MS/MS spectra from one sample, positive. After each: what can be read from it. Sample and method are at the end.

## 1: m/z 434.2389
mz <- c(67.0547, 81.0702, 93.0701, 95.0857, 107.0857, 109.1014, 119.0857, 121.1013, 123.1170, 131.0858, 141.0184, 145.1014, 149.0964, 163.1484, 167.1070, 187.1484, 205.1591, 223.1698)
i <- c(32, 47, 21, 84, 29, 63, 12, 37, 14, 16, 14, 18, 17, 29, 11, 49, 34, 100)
Likely formula C20H32O9 ([M+NH4]+, ion C20H36NO9+). (p = 0.99). RT 3.6 min.
Assigned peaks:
- 67.0547 = C5H7+
- 81.0702 = C6H9+
- 93.0701 = C7H9+
- 95.0857 = C7H11+
- 107.0857 = C8H11+
- 109.1014 = C8H13+
- 119.0857 = C9H11+
- 121.1013 = C9H13+
- 123.1170 = C9H15+
- 131.0858 = C10H11+
- 141.0184 = C6H5O4+
- 145.1014 = C11H13+
- 149.0964 = C10H13O+
- 163.1484 = C12H19+
- 167.1070 = C10H15O2+
- 187.1484 = C14H19+
- 205.1591 = C14H21O+
- 223.1698 = C14H23O2+

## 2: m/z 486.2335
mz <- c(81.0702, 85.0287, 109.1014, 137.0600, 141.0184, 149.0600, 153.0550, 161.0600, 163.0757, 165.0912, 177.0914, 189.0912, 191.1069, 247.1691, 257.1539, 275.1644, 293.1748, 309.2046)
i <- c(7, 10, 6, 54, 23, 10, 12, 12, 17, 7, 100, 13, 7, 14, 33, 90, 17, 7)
Likely formula C23H32O10 ([M+NH4]+, ion C23H36NO10+). (p = 0.97). RT 3.5 min.
Assigned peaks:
- 81.0702 = C6H9+
- 85.0287 = C4H5O2+
- 109.1014 = C8H13+
- 137.0600 = C8H9O2+
- 141.0184 = C6H5O4+
- 149.0600 = C9H9O2+
- 153.0550 = C8H9O3+
- 161.0600 = C10H9O2+
- 163.0757 = C10H11O2+
- 165.0912 = C10H13O2+
- 177.0914 = C11H13O2+
- 189.0912 = C12H13O2+
- 191.1069 = C12H15O2+
- 247.1691 = C16H23O2+
- 257.1539 = C17H21O2+
- 275.1644 = C17H23O3+
- 293.1748 = C17H25O4+

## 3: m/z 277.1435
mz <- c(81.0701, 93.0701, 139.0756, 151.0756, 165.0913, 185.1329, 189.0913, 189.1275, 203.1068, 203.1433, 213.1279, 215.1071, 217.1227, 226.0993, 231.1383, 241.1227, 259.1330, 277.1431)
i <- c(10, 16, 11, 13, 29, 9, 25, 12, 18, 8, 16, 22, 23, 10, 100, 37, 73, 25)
Likely formula C16H20O4 ([M+H]+, ion C16H21O4+). (p = 0.84). RT 3.6 min.
Assigned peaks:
- 81.0701 = C6H9+
- 93.0701 = C7H9+
- 139.0756 = C8H11O2+
- 151.0756 = C9H11O2+
- 165.0913 = C10H13O2+
- 185.1329 = C14H17+ (loss of C2H4O4)
- 189.0913 = C12H13O2+ (loss of C4H8O2)
- 189.1275 = C13H17O+ (loss of C3H4O3)
- 203.1068 = C13H15O2+ (loss of C3H6O2)
- 203.1433 = C14H19O+ (loss of C2H2O3)
- 213.1279 = C15H17O+ (loss of CH2O2 + H2O)
- 215.1071 = C14H15O2+ (loss of C2H6O2)
- 217.1227 = C14H17O2+ (loss of C2H4O2)
- 231.1383 = C15H19O2+ (loss of CH2O2)
- 241.1227 = C16H17O2+ (loss of 2 H2O)
- 259.1330 = C16H19O3+ (loss of H2O)
- 277.1431 = C16H21O4+ (precursor)
Candidates, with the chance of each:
- CC1=C(C)C(=O)C(CCC2(C)CCC(=O)O2)=C(C)C1=O as [M+H]+: 0.21
- CC(=CCC1=C(C)C(=O)C(C)=C(C)C1=O)CCC(=O)O as [M+H]+: 0.16
- Tocopheronic acid, CC1=C(C)C(=O)C(CCC(C)(O)CCC(=O)O)=C(C)C1=O as [M+H-H2O]+: 0.07
- something else: 0.56

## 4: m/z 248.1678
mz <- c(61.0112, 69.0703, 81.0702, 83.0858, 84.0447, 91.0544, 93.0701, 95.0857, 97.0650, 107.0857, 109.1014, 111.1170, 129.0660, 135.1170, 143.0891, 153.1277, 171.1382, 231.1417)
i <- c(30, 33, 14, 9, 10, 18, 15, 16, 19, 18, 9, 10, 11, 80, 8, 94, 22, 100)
The ion is C12H26NO2S+. (p = 0.98). RT 3.5 min.
Assigned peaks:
- 61.0112 = C2H5S+
- 69.0703 = C5H9+
- 81.0702 = C6H9+
- 83.0858 = C6H11+
- 84.0447 = C4H6NO+
- 91.0544 = C7H7+
- 93.0701 = C7H9+
- 95.0857 = C7H11+
- 97.0650 = C6H9O+
- 107.0857 = C8H11+
- 109.1014 = C8H13+
- 111.1170 = C8H15+
- 135.1170 = C10H15+
- 143.0891 = C8H15S+
- 153.1277 = C10H17O+ (loss of C2H9NOS)
- 171.1382 = C10H19O2+ (loss of C2H7NS)
- 231.1417 = C12H23O2S+ (loss of NH3)

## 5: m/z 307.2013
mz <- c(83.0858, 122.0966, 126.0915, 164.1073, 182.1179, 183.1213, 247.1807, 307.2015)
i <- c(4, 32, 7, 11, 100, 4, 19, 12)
Best ion formula, uncertain: C17H27N2O3+. (p = 0.51). RT 3.5 min.
Assigned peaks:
- 83.0858 = C6H11+
- 122.0966 = C8H12N+
- 126.0915 = C7H12NO+
- 164.1073 = C10H14NO+
- 182.1179 = C10H16NO2+
- 247.1807 = C15H23N2O+ (loss of C2H4O2)
- 307.2015 = C17H27N2O3+ (precursor)

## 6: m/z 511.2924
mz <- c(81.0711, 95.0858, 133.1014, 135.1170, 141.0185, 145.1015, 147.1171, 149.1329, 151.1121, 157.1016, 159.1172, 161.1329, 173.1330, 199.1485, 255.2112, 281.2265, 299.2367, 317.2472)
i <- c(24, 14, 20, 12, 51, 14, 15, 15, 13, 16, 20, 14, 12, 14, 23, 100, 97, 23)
Likely formula C27H42O9 ([M+H]+, ion C27H43O9+). (p = 0.95). RT 3.7 min.
Assigned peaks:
- 95.0858 = C7H11+
- 133.1014 = C10H13+
- 135.1170 = C10H15+
- 141.0185 = C6H5O4+
- 145.1015 = C11H13+
- 147.1171 = C11H15+
- 149.1329 = C11H17+
- 151.1121 = C10H15O+
- 157.1016 = C12H13+
- 159.1172 = C12H15+
- 161.1329 = C12H17+
- 173.1330 = C13H17+
- 199.1485 = C15H19+
- 255.2112 = C19H27+
- 281.2265 = C21H29+
- 299.2367 = C21H31O+
- 317.2472 = C21H33O2+

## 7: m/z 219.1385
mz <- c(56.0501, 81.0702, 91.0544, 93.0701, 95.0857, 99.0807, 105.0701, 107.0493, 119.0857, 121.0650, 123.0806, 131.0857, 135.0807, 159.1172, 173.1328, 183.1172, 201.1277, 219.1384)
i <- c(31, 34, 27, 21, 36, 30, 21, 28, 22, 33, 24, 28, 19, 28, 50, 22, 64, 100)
The ion is C14H19O2+. (p = 1.00). RT 3.6 min.
Assigned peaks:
- 81.0702 = C6H9+
- 91.0544 = C7H7+
- 93.0701 = C7H9+
- 95.0857 = C7H11+
- 99.0807 = C6H11O+
- 105.0701 = C8H9+
- 107.0493 = C7H7O+
- 119.0857 = C9H11+
- 121.0650 = C8H9O+ (loss of C6H10O)
- 123.0806 = C8H11O+ (loss of C6H8O)
- 131.0857 = C10H11+ (loss of C4H8O2)
- 135.0807 = C9H11O+ (loss of C5H8O)
- 159.1172 = C12H15+ (loss of C2H4O2)
- 173.1328 = C13H17+ (loss of CH2O2)
- 183.1172 = C14H15+ (loss of 2 H2O)
- 201.1277 = C14H17O+ (loss of H2O)
- 219.1384 = C14H19O2+ (precursor)

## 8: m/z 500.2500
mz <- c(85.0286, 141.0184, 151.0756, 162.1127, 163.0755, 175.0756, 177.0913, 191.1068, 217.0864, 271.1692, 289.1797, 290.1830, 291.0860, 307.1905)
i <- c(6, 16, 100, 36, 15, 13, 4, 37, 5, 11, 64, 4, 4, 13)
The ion is C24H38NO10+. (p = 0.99). RT 3.7 min.
Assigned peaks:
- 85.0286 = C4H5O2+
- 141.0184 = C6H5O4+
- 151.0756 = C9H11O2+
- 162.1127 = C7H16NO3+
- 163.0755 = C10H11O2+
- 175.0756 = C11H11O2+
- 177.0913 = C11H13O2+
- 191.1068 = C12H15O2+
- 217.0864 = C13H13O3+
- 271.1692 = C18H23O2+
- 289.1797 = C18H25O3+
- 307.1905 = C18H27O4+

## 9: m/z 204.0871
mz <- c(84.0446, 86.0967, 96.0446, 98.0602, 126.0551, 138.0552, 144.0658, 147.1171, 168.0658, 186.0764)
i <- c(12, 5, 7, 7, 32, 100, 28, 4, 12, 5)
The ion is C8H14NO5+. Class: Organooxygen compounds. (p = 1.00). RT 3.7 min.
Assigned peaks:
- 84.0446 = C4H6NO+
- 86.0967 = C5H12N+
- 96.0446 = C5H6NO+
- 98.0602 = C5H8NO+
- 126.0551 = C6H8NO2+ (loss of C2H6O3)
- 138.0552 = C7H8NO2+ (loss of CH6O3)
- 144.0658 = C6H10NO3+ (loss of C2H4O2)
- 168.0658 = C8H10NO3+ (loss of 2 H2O)
- 186.0764 = C8H12NO4+ (loss of H2O)

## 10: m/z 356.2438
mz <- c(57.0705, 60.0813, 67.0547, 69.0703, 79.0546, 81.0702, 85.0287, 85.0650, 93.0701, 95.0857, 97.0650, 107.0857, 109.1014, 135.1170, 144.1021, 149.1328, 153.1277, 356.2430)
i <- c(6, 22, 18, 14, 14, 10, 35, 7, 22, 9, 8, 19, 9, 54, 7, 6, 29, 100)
acylcarnitine; CAR 12:2;O; C19H33NO5; [M+H]+. The places of the oxygens and of any double bond are not determined. RT 3.7 min.
Assigned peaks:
- 57.0705 = C4H9+
- 60.0813 = C3H10N+
- 67.0547 = C5H7+
- 69.0703 = C5H9+
- 79.0546 = C6H7+
- 81.0702 = C6H9+
- 85.0287 = C4H5O2+
- 85.0650 = C5H9O+
- 93.0701 = C7H9+
- 95.0857 = C7H11+
- 97.0650 = C6H9O+
- 107.0857 = C8H11+
- 109.1014 = C8H13+
- 135.1170 = C10H15+
- 144.1021 = C7H14NO2+
- 149.1328 = C11H17+
- 153.1277 = C10H17O+
- 356.2430 = C19H34NO5+ (precursor)

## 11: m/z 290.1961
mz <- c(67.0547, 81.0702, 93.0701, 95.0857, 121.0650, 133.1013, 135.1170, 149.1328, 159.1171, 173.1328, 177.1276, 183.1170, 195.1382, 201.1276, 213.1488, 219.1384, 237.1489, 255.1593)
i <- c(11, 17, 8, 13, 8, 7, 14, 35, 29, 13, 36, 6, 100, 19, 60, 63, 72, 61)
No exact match. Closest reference: FA 13:1;O3 ([M+NH4]+ 278.1962), shifted by +12.0000 (+C). So [M+NH4]+ of C14H24O5. The link is tentative. RT 3.6 min.
Assigned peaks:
- 81.0702 = C6H9+
- 93.0701 = C7H9+
- 95.0857 = C7H11+
- 121.0650 = C8H9O+
- 133.1013 = C10H13+
- 135.1170 = C10H15+
- 149.1328 = C11H17+
- 159.1171 = C12H15+
- 173.1328 = C13H17+
- 177.1276 = C12H17O+
- 195.1382 = C12H19O2+ (loss of C2H9NO3)
- 201.1276 = C14H17O+ (loss of H11NO4)
- 213.1488 = C12H21O3+ (loss of C2H7NO2)
- 219.1384 = C14H19O2+ (loss of H9NO3)
- 237.1489 = C14H21O3+ (loss of 2 H2O + NH3)
- 255.1593 = C14H23O4+ (loss of H2O + NH3)

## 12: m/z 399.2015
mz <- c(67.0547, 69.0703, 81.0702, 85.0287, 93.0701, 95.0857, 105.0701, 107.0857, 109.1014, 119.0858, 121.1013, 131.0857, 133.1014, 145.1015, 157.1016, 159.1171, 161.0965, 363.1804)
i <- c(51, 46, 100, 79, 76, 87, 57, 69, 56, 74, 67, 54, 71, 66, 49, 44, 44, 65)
Likely formula C20H30O8 ([M+H]+, ion C20H31O8+). (p = 0.92). RT 3.6 min.
Assigned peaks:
- 67.0547 = C5H7+
- 69.0703 = C5H9+
- 81.0702 = C6H9+
- 85.0287 = C4H5O2+
- 93.0701 = C7H9+
- 95.0857 = C7H11+
- 105.0701 = C8H9+
- 107.0857 = C8H11+
- 109.1014 = C8H13+
- 119.0858 = C9H11+
- 121.1013 = C9H13+
- 131.0857 = C10H11+
- 133.1014 = C10H13+
- 145.1015 = C11H13+
- 157.1016 = C12H13+
- 159.1171 = C12H15+
- 161.0965 = C11H13O+
- 363.1804 = C20H27O6+ (loss of 2 H2O)
Candidates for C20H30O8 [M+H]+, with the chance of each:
- CC1CCC2(O)C3(C)CC(=O)OC2(C1O)C1(O)C2(C)OC2(C(C)C)C(O)C31O: 0.08
- Cinncassiol E, CC(C)C12CC3(O)C4(C)C1C1(O)OC(O)(C5(O)C(C)CCC45O)C3(O)C1(C)O2: 0.05
- C=C1CCC2(O)C3(C)CC4(O)OC2(C1O)C1(O)C3(O)C(O)C(O)(C(C)C)C41C: 0.04
- something else: 0.83

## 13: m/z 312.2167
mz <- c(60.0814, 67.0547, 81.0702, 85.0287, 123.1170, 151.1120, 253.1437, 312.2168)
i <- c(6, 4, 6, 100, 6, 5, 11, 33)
Fragments are those of a acylcarnitine. Mass fits CAR 10:2, C17H29NO4, as [M+H]+. Double-bond position and branching are not determined. RT 3.6 min.
Assigned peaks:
- 60.0814 = C3H10N+
- 67.0547 = C5H7+
- 81.0702 = C6H9+
- 85.0287 = C4H5O2+
- 123.1170 = C9H15+
- 151.1120 = C10H15O+
- 253.1437 = C14H21O4+ (loss of C3H9N)
- 312.2168 = C17H30NO4+ (precursor)

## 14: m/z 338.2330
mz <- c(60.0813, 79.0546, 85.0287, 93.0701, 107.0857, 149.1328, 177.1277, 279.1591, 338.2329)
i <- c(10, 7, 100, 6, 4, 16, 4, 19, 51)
Lipid: CAR 12:3 (C19H31NO4, [M+H]+). RT 3.7 min.
Assigned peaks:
- 60.0813 = C3H10N+
- 79.0546 = C6H7+
- 85.0287 = C4H5O2+
- 93.0701 = C7H9+
- 107.0857 = C8H11+
- 149.1328 = C11H17+
- 177.1277 = C12H17O+
- 279.1591 = C16H23O4+ (loss of C3H9N)
- 338.2329 = C19H32NO4+ (precursor)

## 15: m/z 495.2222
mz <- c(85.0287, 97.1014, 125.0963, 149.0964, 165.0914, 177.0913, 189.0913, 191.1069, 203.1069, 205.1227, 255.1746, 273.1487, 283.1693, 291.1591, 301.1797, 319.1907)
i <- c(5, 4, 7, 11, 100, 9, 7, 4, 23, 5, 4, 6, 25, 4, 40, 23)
The ion is C25H35O10+. (p = 0.94). RT 3.7 min.
Assigned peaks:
- 85.0287 = C4H5O2+
- 97.1014 = C7H13+
- 125.0963 = C8H13O+
- 149.0964 = C10H13O+
- 165.0914 = C10H13O2+
- 177.0913 = C11H13O2+
- 189.0913 = C12H13O2+
- 191.1069 = C12H15O2+
- 203.1069 = C13H15O2+
- 205.1227 = C13H17O2+
- 255.1746 = C18H23O+
- 273.1487 = C17H21O3+
- 283.1693 = C19H23O2+
- 291.1591 = C17H23O4+
- 301.1797 = C19H25O3+
- 319.1907 = C19H27O4+

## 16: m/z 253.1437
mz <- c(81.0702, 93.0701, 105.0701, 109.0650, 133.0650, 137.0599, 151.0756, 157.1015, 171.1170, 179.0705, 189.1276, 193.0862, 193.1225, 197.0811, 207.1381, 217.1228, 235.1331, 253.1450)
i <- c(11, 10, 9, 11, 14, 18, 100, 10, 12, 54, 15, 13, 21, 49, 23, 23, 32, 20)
The ion is C14H21O4+. (p = 1.00). RT 3.6 min.
Assigned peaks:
- 81.0702 = C6H9+
- 93.0701 = C7H9+
- 105.0701 = C8H9+
- 109.0650 = C7H9O+
- 133.0650 = C9H9O+
- 137.0599 = C8H9O2+
- 151.0756 = C9H11O2+
- 157.1015 = C12H13+ (loss of C2H8O4)
- 171.1170 = C13H15+ (loss of CH6O4)
- 179.0705 = C10H11O3+ (loss of C4H10O)
- 189.1276 = C13H17O+ (loss of CH2O2 + H2O)
- 193.0862 = C11H13O3+ (loss of C3H8O)
- 193.1225 = C12H17O2+ (loss of C2H4O2)
- 197.0811 = C10H13O4+ (loss of C4H8)
- 207.1381 = C13H19O2+ (loss of CH2O2)
- 217.1228 = C14H17O2+ (loss of 2 H2O)
- 235.1331 = C14H19O3+ (loss of H2O)
- 253.1450 = C14H21O4+ (precursor)

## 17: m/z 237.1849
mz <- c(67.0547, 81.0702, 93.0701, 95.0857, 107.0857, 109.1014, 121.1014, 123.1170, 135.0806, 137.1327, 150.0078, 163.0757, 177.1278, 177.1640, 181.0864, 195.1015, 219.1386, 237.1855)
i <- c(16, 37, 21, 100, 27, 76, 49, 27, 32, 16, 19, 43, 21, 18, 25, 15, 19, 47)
The ion is C15H25O2+. (p = 1.00). RT 3.5 min.
Assigned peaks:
- 67.0547 = C5H7+
- 81.0702 = C6H9+
- 93.0701 = C7H9+
- 95.0857 = C7H11+
- 107.0857 = C8H11+
- 109.1014 = C8H13+
- 121.1014 = C9H13+
- 123.1170 = C9H15+
- 135.0806 = C9H11O+
- 137.1327 = C10H17+
- 177.1278 = C12H17O+ (loss of C3H8O)
- 177.1640 = C13H21+ (loss of C2H4O2)
- 237.1855 = C15H25O2+ (precursor)

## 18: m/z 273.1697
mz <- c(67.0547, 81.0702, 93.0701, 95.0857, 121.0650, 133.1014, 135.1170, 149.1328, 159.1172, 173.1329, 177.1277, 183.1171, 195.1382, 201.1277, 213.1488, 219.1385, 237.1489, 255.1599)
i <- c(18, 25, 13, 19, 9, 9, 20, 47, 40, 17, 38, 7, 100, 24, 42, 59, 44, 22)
Likely formula C14H24O5 ([M+H]+, ion C14H25O5+). (p = 0.88). RT 3.6 min.
Assigned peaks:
- 67.0547 = C5H7+
- 81.0702 = C6H9+
- 93.0701 = C7H9+
- 95.0857 = C7H11+
- 121.0650 = C8H9O+
- 133.1014 = C10H13+
- 135.1170 = C10H15+
- 149.1328 = C11H17+
- 159.1172 = C12H15+
- 173.1329 = C13H17+
- 177.1277 = C12H17O+ (loss of C2H8O4)
- 183.1171 = C14H15+ (loss of H10O5)
- 195.1382 = C12H19O2+ (loss of C2H6O3)
- 201.1277 = C14H17O+ (loss of H8O4)
- 213.1488 = C12H21O3+ (loss of C2H4O2)
- 219.1385 = C14H19O2+ (loss of 3 H2O)
- 237.1489 = C14H21O3+ (loss of 2 H2O)
- 255.1599 = C14H23O4+ (loss of H2O)
Candidates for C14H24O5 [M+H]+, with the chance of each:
- 8-[5-(carboxymethyl)oxolan-2-yl]octanoic acid, O=C(O)CCCCCCCC1CCC(CC(=O)O)O1: 0.34
- something else: 0.66

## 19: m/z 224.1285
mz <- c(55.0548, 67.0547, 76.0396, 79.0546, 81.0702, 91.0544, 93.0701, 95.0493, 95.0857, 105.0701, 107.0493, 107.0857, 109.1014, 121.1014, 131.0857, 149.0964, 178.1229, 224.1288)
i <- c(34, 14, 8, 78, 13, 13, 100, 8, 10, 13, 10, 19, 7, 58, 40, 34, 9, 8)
The ion is C12H18NO3+. (p = 1.00). RT 3.6 min.
Assigned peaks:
- 55.0548 = C4H7+
- 67.0547 = C5H7+
- 76.0396 = C2H6NO2+
- 79.0546 = C6H7+
- 81.0702 = C6H9+
- 91.0544 = C7H7+
- 93.0701 = C7H9+
- 95.0493 = C6H7O+
- 95.0857 = C7H11+
- 105.0701 = C8H9+
- 107.0493 = C7H7O+
- 107.0857 = C8H11+
- 109.1014 = C8H13+
- 121.1014 = C9H13+
- 131.0857 = C10H11+ (loss of C2H7NO3)
- 149.0964 = C10H13O+ (loss of C2H5NO2)
- 178.1229 = C11H16NO+ (loss of CH2O2)
- 224.1288 = C12H18NO3+ (precursor)

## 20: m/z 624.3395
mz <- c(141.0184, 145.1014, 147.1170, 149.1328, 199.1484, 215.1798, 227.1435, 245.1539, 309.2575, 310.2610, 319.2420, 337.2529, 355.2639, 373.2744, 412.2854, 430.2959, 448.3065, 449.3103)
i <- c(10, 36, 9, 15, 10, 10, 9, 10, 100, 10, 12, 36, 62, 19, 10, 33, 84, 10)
Likely formula C32H49NO11 ([M+H]+, ion C32H50NO11+). (p = 0.94). RT 3.6 min.
Assigned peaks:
- 141.0184 = C6H5O4+
- 145.1014 = C11H13+
- 147.1170 = C11H15+
- 149.1328 = C11H17+
- 199.1484 = C15H19+
- 215.1798 = C16H23+
- 227.1435 = C16H19O+
- 245.1539 = C16H21O2+
- 309.2575 = C23H33+
- 319.2420 = C24H31+
- 337.2529 = C24H33O+
- 355.2639 = C24H35O2+
- 373.2744 = C24H37O3+
- 412.2854 = C26H38NO3+
- 430.2959 = C26H40NO4+
- 448.3065 = C26H42NO5+

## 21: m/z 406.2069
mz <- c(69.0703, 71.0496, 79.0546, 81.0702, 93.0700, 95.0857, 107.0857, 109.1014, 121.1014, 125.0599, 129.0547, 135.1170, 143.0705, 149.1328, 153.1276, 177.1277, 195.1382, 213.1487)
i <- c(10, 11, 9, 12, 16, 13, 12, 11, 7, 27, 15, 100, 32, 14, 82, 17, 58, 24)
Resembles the [M+NH4]+ spectrum of 2-[2-[(Z)-pent-2-enyl]-3-[3,4,5-trihydroxy-6-(hydroxymethyl)oxan-2-yl]oxycyclopentyl]acetic acid (CCC=CCC1C(CC(=O)O)CCC1OC1OC(CO)C(O)C(O)C1O, m/z 392.2279); the precursor differs by +O -H2. So [M+NH4]+ of C18H28O9. The scaffold is a hypothesis. RT 3.5 min.
Assigned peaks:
- 69.0703 = C5H9+
- 71.0496 = C4H7O+
- 79.0546 = C6H7+
- 81.0702 = C6H9+
- 93.0700 = C7H9+
- 95.0857 = C7H11+
- 107.0857 = C8H11+
- 121.1014 = C9H13+
- 125.0599 = C7H9O2+
- 135.1170 = C10H15+
- 149.1328 = C11H17+
- 153.1276 = C10H17O+
- 177.1277 = C12H17O+
- 195.1382 = C12H19O2+

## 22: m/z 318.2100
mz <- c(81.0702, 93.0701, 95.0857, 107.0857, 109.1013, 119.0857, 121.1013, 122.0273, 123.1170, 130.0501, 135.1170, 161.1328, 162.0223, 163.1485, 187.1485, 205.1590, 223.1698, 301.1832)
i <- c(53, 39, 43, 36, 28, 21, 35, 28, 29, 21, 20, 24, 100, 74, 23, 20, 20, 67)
Best ion formula, uncertain: C16H32NO3S+. (p = 0.76). RT 3.5 min.
Assigned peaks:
- 81.0702 = C6H9+
- 93.0701 = C7H9+
- 95.0857 = C7H11+
- 107.0857 = C8H11+
- 109.1013 = C8H13+
- 119.0857 = C9H11+
- 121.1013 = C9H13+
- 122.0273 = C3H8NO2S+
- 123.1170 = C9H15+
- 130.0501 = C5H8NO3+
- 135.1170 = C10H15+
- 161.1328 = C12H17+
- 162.0223 = C5H8NO3S+
- 163.1485 = C12H19+
- 187.1485 = C14H19+
- 205.1590 = C14H21O+
- 223.1698 = C14H23O2+ (loss of C2H9NOS)
- 301.1832 = C16H29O3S+ (loss of NH3)

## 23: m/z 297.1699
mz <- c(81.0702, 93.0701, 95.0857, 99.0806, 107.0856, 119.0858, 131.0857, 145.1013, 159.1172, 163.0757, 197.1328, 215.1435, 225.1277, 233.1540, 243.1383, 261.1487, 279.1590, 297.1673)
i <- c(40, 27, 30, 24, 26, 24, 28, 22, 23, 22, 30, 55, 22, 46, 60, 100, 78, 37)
The ion is C16H25O5+. (p = 0.93). RT 3.5 min.
Assigned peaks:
- 81.0702 = C6H9+
- 93.0701 = C7H9+
- 95.0857 = C7H11+
- 99.0806 = C6H11O+
- 107.0856 = C8H11+
- 119.0858 = C9H11+
- 131.0857 = C10H11+
- 145.1013 = C11H13+
- 159.1172 = C12H15+
- 163.0757 = C10H11O2+
- 197.1328 = C15H17+
- 215.1435 = C15H19O+ (loss of CH6O4)
- 225.1277 = C16H17O+ (loss of H8O4)
- 233.1540 = C15H21O2+ (loss of CH2O2 + H2O)
- 243.1383 = C16H19O2+ (loss of 3 H2O)
- 261.1487 = C16H21O3+ (loss of 2 H2O)
- 279.1590 = C16H23O4+ (loss of H2O)
- 297.1673 = C16H25O5+ (precursor)

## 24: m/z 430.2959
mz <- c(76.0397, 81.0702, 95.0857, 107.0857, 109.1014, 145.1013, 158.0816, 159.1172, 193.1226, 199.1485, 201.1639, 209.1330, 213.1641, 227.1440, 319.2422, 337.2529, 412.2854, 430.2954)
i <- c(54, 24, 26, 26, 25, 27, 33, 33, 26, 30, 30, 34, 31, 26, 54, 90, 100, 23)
The ion is C26H40NO4+. (p = 1.00) Possibly an in-source product of scan 20. RT 3.6 min.
Assigned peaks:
- 76.0397 = C2H6NO2+
- 81.0702 = C6H9+
- 95.0857 = C7H11+
- 107.0857 = C8H11+
- 109.1014 = C8H13+
- 145.1013 = C11H13+
- 158.0816 = C7H12NO3+
- 159.1172 = C12H15+
- 193.1226 = C12H17O2+
- 199.1485 = C15H19+
- 201.1639 = C15H21+
- 209.1330 = C16H17+
- 213.1641 = C16H21+
- 227.1440 = C16H19O+
- 319.2422 = C24H31+
- 337.2529 = C24H33O+ (loss of C2H7NO3)
- 412.2854 = C26H38NO3+ (loss of H2O)
- 430.2954 = C26H40NO4+ (precursor)

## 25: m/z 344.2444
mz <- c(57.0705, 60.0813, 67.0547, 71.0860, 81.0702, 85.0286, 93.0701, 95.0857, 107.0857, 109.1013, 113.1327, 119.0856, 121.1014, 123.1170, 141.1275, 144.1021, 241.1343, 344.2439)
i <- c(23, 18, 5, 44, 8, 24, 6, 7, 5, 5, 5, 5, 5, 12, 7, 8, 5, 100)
CAR 11:1;O, C18H33NO5, [M+H]+; acylcarnitine by its class-specific fragments. Only the carbons, unsaturation and extra oxygens of the chain are known. RT 3.7 min.
Assigned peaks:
- 57.0705 = C4H9+
- 60.0813 = C3H10N+
- 67.0547 = C5H7+
- 71.0860 = C5H11+
- 81.0702 = C6H9+
- 85.0286 = C4H5O2+
- 93.0701 = C7H9+
- 95.0857 = C7H11+
- 107.0857 = C8H11+
- 109.1013 = C8H13+
- 113.1327 = C8H17+
- 119.0856 = C9H11+
- 121.1014 = C9H13+
- 123.1170 = C9H15+
- 141.1275 = C9H17O+
- 144.1021 = C7H14NO2+
- 344.2439 = C18H34NO5+ (precursor)

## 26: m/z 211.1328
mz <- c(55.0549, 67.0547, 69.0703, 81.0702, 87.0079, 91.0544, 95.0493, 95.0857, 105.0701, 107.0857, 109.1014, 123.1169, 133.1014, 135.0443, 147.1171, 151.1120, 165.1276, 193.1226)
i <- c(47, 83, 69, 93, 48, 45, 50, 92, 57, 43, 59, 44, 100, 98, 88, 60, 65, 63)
The ion is C12H19O3+. May be an in-source fragment. (p = 1.00). RT 3.6 min.
Assigned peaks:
- 55.0549 = C4H7+
- 67.0547 = C5H7+
- 69.0703 = C5H9+
- 81.0702 = C6H9+
- 87.0079 = C3H3O3+
- 91.0544 = C7H7+
- 95.0493 = C6H7O+
- 95.0857 = C7H11+
- 105.0701 = C8H9+
- 107.0857 = C8H11+
- 109.1014 = C8H13+
- 123.1169 = C9H15+ (loss of C3H4O3)
- 133.1014 = C10H13+ (loss of C2H6O3)
- 147.1171 = C11H15+ (loss of CH2O2 + H2O)
- 151.1120 = C10H15O+ (loss of C2H4O2)
- 165.1276 = C11H17O+ (loss of CH2O2)
- 193.1226 = C12H17O2+ (loss of H2O)

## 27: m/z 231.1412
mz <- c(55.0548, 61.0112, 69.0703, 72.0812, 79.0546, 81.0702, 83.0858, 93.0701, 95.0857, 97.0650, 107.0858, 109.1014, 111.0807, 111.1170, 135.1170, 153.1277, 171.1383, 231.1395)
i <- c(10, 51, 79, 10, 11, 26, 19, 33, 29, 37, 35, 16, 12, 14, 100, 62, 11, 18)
The ion is C12H23O2S+. (p = 0.99). RT 3.6 min.
Assigned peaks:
- 55.0548 = C4H7+
- 61.0112 = C2H5S+
- 69.0703 = C5H9+
- 79.0546 = C6H7+
- 81.0702 = C6H9+
- 83.0858 = C6H11+
- 93.0701 = C7H9+
- 95.0857 = C7H11+
- 97.0650 = C6H9O+
- 107.0858 = C8H11+
- 109.1014 = C8H13+
- 111.0807 = C7H11O+
- 111.1170 = C8H15+
- 135.1170 = C10H15+ (loss of C2H8O2S)
- 153.1277 = C10H17O+ (loss of C2H6OS)
- 171.1383 = C10H19O2+ (loss of C2H4S)
- 231.1395 = C12H23O2S+ (precursor)

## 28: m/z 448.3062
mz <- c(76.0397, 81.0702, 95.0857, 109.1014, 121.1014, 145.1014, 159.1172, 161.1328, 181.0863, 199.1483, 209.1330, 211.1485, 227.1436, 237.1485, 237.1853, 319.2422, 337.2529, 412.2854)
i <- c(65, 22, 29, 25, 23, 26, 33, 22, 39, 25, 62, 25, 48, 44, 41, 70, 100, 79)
The ion is C26H42NO5+. (p = 1.00). RT 3.5 min.
Assigned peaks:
- 76.0397 = C2H6NO2+
- 81.0702 = C6H9+
- 95.0857 = C7H11+
- 109.1014 = C8H13+
- 121.1014 = C9H13+
- 145.1014 = C11H13+
- 159.1172 = C12H15+
- 161.1328 = C12H17+
- 181.0863 = C10H13O3+
- 199.1483 = C15H19+
- 209.1330 = C16H17+
- 211.1485 = C16H19+
- 227.1436 = C16H19O+
- 237.1485 = C14H21O3+
- 237.1853 = C15H25O2+
- 319.2422 = C24H31+
- 337.2529 = C24H33O+
- 412.2854 = C26H38NO3+ (loss of 2 H2O)

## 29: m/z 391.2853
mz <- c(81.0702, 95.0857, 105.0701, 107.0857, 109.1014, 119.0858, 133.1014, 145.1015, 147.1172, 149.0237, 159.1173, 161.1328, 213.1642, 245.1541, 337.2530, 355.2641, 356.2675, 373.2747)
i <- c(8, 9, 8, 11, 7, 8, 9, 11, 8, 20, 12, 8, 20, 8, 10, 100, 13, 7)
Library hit: cholic acid; C24H40O5; [M+H-H2O]+; CC(CCC(=O)O)C1CCC2C3C(O)CC4CC(O)CCC4(C)C3CC(O)C12C. Could also be 1beta,3alpha,7alpha-Trihydroxy-5beta-cholan-24-oic Acid (CC(CCC(=O)O)C1CCC2C3C(O)CC4CC(O)CC(O)C4(C)C3CCC12C). RT 3.7 min.
Assigned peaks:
- 81.0702 = C6H9+
- 95.0857 = C7H11+
- 105.0701 = C8H9+
- 107.0857 = C8H11+
- 109.1014 = C8H13+
- 119.0858 = C9H11+
- 133.1014 = C10H13+
- 145.1015 = C11H13+
- 147.1172 = C11H15+
- 149.0237 = C8H5O3+
- 159.1173 = C12H15+
- 161.1328 = C12H17+
- 213.1642 = C16H21+
- 245.1541 = C16H21O2+
- 337.2530 = C24H33O+ (loss of 3 H2O)
- 355.2641 = C24H35O2+ (loss of 2 H2O)
- 373.2747 = C24H37O3+ (loss of H2O)

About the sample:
Source: Homo sapiens
Acquired on: Q Exactive
Material: urine
Extract: methanol
Method: C18 positive ESI, Q Exactive
Clinical group: healthy
Data set: Amerindians UrbanizationGradient
